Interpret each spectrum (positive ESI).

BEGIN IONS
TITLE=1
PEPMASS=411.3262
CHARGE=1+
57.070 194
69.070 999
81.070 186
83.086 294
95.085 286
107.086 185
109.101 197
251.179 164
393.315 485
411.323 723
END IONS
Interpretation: Unassigned. RT 461 s.

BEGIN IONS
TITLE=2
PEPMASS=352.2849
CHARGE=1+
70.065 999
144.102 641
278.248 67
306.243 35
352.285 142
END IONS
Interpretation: Likely formula C21H37NO3 ([M+H]+, ion C21H38NO3+). Class: Carboxylic acids and derivatives. (p = 0.79). RT 462 s.
Candidates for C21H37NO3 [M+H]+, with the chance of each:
CCCCC=CCCCCCCCC(=O)N1CCCC1C(=O)OCC (in silico), p=0.15
none of these, p=0.85
Peak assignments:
352.285: C21H38NO3+ (precursor)
278.248: C18H32NO+
144.102: C7H14NO2+
70.065: C4H8N+

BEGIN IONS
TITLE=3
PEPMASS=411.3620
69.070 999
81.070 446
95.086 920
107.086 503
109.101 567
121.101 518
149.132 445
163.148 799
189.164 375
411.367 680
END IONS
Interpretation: Unassigned. RT 464 s.

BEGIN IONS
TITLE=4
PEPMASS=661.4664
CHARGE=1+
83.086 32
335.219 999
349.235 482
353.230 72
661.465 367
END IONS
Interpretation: No confident match or formula. RT 465 s.

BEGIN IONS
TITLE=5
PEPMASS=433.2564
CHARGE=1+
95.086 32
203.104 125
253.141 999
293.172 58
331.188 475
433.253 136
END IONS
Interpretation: Likely formula C23H38O6 ([M+Na]+, ion C23H38NaO6+). (p = 0.96). RT 466 s.
Candidates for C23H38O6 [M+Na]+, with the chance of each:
CCC(C)C(=O)OC1CCCC2C=CC(C)C(CCC(O)CC(O)CC(=O)O)C21, p=0.14
CC(C)(C)C(=O)OCC1(CO)CC(=CCCCCCCCCCCC=O)C(=O)O1, p=0.07
none of these, p=0.79
Peak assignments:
433.253: C23H38NaO6+ (precursor)
331.188: C18H28NaO4+
293.172: C15H26NaO4+
253.141: C12H22NaO4+
203.104: C11H16NaO2+

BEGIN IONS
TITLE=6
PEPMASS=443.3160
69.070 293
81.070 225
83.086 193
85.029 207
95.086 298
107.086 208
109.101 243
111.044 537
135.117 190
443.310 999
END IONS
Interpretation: No annotation. RT 468 s.

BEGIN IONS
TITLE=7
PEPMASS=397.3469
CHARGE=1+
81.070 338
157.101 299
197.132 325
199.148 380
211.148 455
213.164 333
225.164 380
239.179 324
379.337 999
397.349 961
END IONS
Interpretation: Composition C28H45O+; not identified further. Class: Steroids and steroid derivatives. (p = 1.00). RT 472 s.
Peak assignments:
397.349: C28H45O+ (precursor)
379.337: C28H43+
239.179: C18H23+
225.164: C17H21+
213.164: C16H21+
211.148: C16H19+
199.148: C15H19+
197.132: C15H17+
157.101: C12H13+
81.070: C6H9+

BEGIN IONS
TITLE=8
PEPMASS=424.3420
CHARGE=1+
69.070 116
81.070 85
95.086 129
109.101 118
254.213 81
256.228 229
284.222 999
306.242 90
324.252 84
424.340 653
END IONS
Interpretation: Tentative composition C25H46NO4+. (p = 0.69). RT 474 s.
Peak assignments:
424.340: C25H46NO4+ (precursor)
306.242: C19H32NO2+
284.222: C16H30NO3+
256.228: C15H30NO2+
109.101: C8H13+
95.086: C7H11+
81.070: C6H9+
69.070: C5H9+

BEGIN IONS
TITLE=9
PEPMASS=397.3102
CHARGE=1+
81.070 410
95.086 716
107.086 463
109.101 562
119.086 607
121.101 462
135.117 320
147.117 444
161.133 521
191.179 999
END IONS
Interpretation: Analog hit: Trametenolic acid | CC(C)=CCCC(C(=O)O)C1CCC2(C)C3=C(CCC12C)C1(C)CCC(O)C(C)(C)C1CC3 | [M+H-H2O]+ | delta -42.0470 | -C3H6. That gives C27H41O2+. The formula is firmer than the structure. RT 479 s.
Peak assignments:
191.179: C14H23+
161.133: C12H17+
119.086: C9H11+
109.101: C8H13+
107.086: C8H11+
95.086: C7H11+
81.070: C6H9+

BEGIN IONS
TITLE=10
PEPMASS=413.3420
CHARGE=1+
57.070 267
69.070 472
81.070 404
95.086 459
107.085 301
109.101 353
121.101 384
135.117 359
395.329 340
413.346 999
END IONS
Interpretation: Unknown. RT 486 s.

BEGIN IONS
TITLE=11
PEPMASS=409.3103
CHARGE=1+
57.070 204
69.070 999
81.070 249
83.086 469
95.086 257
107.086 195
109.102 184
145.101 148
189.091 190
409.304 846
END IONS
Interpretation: No annotation. RT 487 s.

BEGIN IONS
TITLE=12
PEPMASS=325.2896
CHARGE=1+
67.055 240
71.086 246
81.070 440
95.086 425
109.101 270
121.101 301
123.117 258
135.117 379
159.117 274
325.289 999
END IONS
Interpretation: Composition C24H37+; not identified further. (p = 0.94). RT 490 s.
Peak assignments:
325.289: C24H37+ (precursor)
123.117: C9H15+
109.101: C8H13+
95.086: C7H11+
81.070: C6H9+
71.086: C5H11+
67.055: C5H7+

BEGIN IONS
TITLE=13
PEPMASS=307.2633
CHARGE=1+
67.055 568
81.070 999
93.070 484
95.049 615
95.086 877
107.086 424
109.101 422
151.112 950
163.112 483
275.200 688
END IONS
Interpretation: Composition C20H35O2+; not identified further. (p = 1.00). RT 494 s.
Peak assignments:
163.112: C11H15O+
151.112: C10H15O+
109.101: C8H13+
107.086: C8H11+
95.086: C7H11+
95.049: C6H7O+
93.070: C7H9+
81.070: C6H9+
67.055: C5H7+

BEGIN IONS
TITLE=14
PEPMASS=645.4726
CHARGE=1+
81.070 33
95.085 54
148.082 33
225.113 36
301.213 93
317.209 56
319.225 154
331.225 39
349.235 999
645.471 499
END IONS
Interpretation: Unassigned. RT 497 s.

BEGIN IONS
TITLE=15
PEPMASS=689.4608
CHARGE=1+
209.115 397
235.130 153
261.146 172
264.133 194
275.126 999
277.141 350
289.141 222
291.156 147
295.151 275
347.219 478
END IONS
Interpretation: Unassigned. RT 501 s.

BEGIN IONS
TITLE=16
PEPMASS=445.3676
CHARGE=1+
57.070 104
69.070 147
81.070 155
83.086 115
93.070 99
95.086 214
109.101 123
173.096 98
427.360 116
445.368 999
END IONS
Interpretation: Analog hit: Ergosterol peroxide | CC(C)C(C)C=CC(C)C1CCC2C1(C)CCC1C23C=CC2(CC(O)CCC12C)OO3 | [M+H]+ | delta +16.0313 | +CH4. Formula C29H48O3, [M+H]+. The scaffold is a hypothesis. RT 501 s.
Peak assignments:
445.368: C29H49O3+ (precursor)
173.096: C12H13O+
109.101: C8H13+
95.086: C7H11+
93.070: C7H9+
83.086: C6H11+
81.070: C6H9+
69.070: C5H9+
57.070: C4H9+

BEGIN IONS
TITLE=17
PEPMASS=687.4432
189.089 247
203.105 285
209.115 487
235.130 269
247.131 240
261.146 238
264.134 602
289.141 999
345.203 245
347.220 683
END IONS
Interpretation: Not annotated. RT 501 s.

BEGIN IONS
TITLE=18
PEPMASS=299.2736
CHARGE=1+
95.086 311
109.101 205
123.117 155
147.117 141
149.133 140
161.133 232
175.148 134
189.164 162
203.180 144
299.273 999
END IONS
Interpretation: Composition C22H35+; not identified further. (p = 0.98). RT 506 s.
Peak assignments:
299.273: C22H35+ (precursor)
203.180: C15H23+
189.164: C14H21+
175.148: C13H19+
161.133: C12H17+
149.133: C11H17+
123.117: C9H15+
109.101: C8H13+
95.086: C7H11+

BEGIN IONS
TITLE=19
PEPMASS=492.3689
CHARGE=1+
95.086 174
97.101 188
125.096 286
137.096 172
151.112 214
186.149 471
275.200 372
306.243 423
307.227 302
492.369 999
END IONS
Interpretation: Tentative composition C29H50NO5+. (p = 0.70). RT 507 s.
Peak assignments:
492.369: C29H50NO5+ (precursor)
307.227: C19H31O3+
306.243: C19H32NO2+
275.200: C18H27O2+
186.149: C10H20NO2+
151.112: C10H15O+
137.096: C9H13O+
125.096: C8H13O+
97.101: C7H13+
95.086: C7H11+

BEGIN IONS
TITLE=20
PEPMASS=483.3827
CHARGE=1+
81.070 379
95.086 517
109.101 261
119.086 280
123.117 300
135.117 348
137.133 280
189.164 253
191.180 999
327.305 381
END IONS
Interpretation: Likely formula C32H50O3 ([M+H]+, ion C32H51O3+). Class: Prenol lipids. (p = 0.87). RT 507 s.
Peak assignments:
327.305: C24H39+
191.180: C14H23+
189.164: C14H21+
137.133: C10H17+
123.117: C9H15+
119.086: C9H11+
109.101: C8H13+
95.086: C7H11+
81.070: C6H9+

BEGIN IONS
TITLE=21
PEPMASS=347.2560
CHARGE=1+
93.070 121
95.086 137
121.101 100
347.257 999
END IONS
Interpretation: Composition C20H36NaO3+; not identified further. Another ion of the same compound would help confirm this. (p = 0.97). RT 509 s.
Peak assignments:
347.257: C20H36NaO3+ (precursor)
95.086: C7H11+
93.070: C7H9+

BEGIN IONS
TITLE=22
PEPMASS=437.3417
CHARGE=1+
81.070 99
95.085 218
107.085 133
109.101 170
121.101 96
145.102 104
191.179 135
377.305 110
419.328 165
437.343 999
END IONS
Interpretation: Composition C30H45O2+; not identified further. (p = 1.00). RT 510 s.
Peak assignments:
437.343: C30H45O2+ (precursor)
191.179: C14H23+
109.101: C8H13+
107.085: C8H11+
95.085: C7H11+
81.070: C6H9+

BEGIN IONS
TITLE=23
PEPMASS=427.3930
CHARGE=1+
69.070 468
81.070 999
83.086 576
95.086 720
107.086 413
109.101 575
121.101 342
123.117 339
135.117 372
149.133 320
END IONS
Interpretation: Likely formula C30H50O ([M+H]+, ion C30H51O+). Class: Prenol lipids. (p = 0.93). RT 512 s.
Candidates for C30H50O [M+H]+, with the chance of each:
Friedelin, CC1C(=O)CCC2C1(C)CCC1C2(C)CCC2(C)C3CC(C)(C)CCC3(C)CCC12C, p=0.48
Germanicol, CC1(C)C=C2C3CCC4C5(C)CCC(O)C(C)(C)C5CCC4(C)C3(C)CCC2(C)CC1, p=0.08
CC1C(=O)CCC2C1(C)CCC1(C)C3(C)CCC4(C)CCC(C)(C)CC4C3CCC21C, p=0.05
CC1CC(C)(C)CC2C1CCC1(C)C3CCC4(C)C(C)C(=O)CCC4C3(C)CCC21C, p=0.03
none of these, p=0.36
Peak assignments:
149.133: C11H17+
123.117: C9H15+
109.101: C8H13+
107.086: C8H11+
95.086: C7H11+
83.086: C6H11+
81.070: C6H9+
69.070: C5H9+

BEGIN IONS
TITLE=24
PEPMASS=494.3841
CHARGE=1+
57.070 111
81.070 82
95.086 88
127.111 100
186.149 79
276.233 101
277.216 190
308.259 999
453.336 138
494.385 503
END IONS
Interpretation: Composition C29H52NO5+; not identified further. (p = 0.95). RT 518 s.
Peak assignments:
494.385: C29H52NO5+ (precursor)
308.259: C19H34NO2+
277.216: C18H29O2+
276.233: C18H30NO+
186.149: C10H20NO2+
127.111: C8H15O+
95.086: C7H11+
81.070: C6H9+
57.070: C4H9+

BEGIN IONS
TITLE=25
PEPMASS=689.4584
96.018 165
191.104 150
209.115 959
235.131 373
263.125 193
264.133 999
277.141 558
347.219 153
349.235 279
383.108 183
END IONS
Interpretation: No annotation. RT 524 s.

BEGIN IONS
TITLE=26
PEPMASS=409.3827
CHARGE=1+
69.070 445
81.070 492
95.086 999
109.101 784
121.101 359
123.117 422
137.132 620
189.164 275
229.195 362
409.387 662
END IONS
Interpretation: Not annotated. RT 525 s.

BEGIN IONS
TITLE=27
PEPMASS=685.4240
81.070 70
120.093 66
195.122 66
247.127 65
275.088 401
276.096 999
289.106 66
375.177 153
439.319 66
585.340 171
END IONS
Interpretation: Unassigned. RT 536 s.

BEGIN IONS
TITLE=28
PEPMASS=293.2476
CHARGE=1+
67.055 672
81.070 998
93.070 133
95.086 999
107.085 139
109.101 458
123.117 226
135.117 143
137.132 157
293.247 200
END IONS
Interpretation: Composition C19H33O2+; not identified further. Class: Fatty Acyls. (p = 1.00). RT 537 s.
Peak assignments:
293.247: C19H33O2+ (precursor)
137.132: C10H17+
123.117: C9H15+
109.101: C8H13+
107.085: C8H11+
95.086: C7H11+
93.070: C7H9+
81.070: C6H9+
67.055: C5H7+

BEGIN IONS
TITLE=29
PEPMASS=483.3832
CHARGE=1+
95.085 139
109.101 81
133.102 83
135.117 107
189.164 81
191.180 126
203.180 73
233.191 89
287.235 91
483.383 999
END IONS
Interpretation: Composition C32H51O3+; not identified further. Class: Prenol lipids. (p = 1.00). RT 568 s.
Peak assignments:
483.383: C32H51O3+ (precursor)
203.180: C15H23+
191.180: C14H23+
189.164: C14H21+
109.101: C8H13+
95.085: C7H11+

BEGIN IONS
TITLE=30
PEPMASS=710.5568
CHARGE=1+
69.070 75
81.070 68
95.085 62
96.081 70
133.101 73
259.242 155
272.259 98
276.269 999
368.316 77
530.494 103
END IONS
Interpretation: Composition C41H76NO8+; not identified further. Class: Sphingolipids. (p = 0.93). RT 570 s.
Peak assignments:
530.494: C35H64NO2+
368.316: C22H42NO3+
276.269: C19H34N+
272.259: C16H34NO2+
259.242: C19H31+
96.081: C6H10N+
95.085: C7H11+
81.070: C6H9+
69.070: C5H9+

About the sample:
Source given for the study: environmental samples
MS platform: Q Exactive
Run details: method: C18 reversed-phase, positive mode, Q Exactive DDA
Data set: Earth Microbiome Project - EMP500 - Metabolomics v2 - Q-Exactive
